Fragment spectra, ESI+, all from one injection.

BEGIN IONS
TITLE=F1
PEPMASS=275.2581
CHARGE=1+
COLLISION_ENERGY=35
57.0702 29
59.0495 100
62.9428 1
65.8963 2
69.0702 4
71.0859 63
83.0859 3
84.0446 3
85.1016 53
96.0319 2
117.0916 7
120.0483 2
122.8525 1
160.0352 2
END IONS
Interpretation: C16H35O3+; most likely C16H34O3 as [M+H]+. No structure assigned. RT 52 s.
Chance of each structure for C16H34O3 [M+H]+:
  1-(1-decoxypropan-2-yloxy)propan-2-ol, CCCCCCCCCCOCC(C)OCC(C)O: 11%
  CC(C)CCCC(C)CCOCC(C)OCC(C)O (in silico): 8%
  none of these: 81%
Assigned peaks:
  57.0702 C4H9+
  59.0495 C3H7O+
  71.0859 C5H11+
  85.1016 C6H13+
  117.0916 C6H13O2+

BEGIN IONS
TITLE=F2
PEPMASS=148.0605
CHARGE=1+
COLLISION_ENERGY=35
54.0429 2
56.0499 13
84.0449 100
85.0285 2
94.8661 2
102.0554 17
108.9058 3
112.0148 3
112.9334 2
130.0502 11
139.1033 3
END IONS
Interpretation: Ion formula C5H10NO4+; adduct and structure open. Class: Carboxylic acids and derivatives. RT 53 s.
Assigned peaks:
  56.0499 C3H6N+ loss of C2H4O4
  84.0449 C4H6NO+ loss of CH2O2 + H2O
  102.0554 C4H8NO2+ loss of CH2O2
  130.0502 C5H8NO3+ loss of H2O

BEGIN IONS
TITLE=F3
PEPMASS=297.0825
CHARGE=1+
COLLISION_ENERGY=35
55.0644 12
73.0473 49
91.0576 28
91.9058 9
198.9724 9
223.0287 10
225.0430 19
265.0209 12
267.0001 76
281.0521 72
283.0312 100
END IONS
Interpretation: Unknown. RT 53 s.

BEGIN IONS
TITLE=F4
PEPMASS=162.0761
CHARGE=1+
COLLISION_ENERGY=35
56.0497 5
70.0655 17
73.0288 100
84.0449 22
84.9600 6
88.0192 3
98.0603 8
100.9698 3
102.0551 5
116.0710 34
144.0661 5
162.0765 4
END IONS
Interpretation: Ion formula C6H12NO4+; adduct and structure open. RT 53 s.
Assigned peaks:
  56.0497 C3H6N+
  70.0655 C4H8N+ loss of C2H4O4
  73.0288 C3H5O2+ loss of C3H7NO2
  84.0449 C4H6NO+ loss of C2H6O3
  98.0603 C5H8NO+ loss of CH2O2 + H2O
  102.0551 C4H8NO2+ loss of C2H4O2
  116.0710 C5H10NO2+ loss of CH2O2
  144.0661 C6H10NO3+ loss of H2O
  162.0765 C6H12NO4+ (precursor)

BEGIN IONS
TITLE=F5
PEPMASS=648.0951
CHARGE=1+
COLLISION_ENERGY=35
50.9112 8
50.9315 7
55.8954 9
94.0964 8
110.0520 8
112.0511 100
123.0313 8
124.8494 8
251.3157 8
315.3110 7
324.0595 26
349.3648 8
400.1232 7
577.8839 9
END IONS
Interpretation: Unknown. RT 53 s.

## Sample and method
Sample origin: Vibrio cholerae
Instrument: Thermo Fusion Orbitrap
Study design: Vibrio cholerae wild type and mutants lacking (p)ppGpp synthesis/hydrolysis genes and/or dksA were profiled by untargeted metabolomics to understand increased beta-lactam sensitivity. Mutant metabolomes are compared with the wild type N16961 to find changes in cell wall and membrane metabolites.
Strain: N16961 background
Method: rp pos
Material: bacterial cells
This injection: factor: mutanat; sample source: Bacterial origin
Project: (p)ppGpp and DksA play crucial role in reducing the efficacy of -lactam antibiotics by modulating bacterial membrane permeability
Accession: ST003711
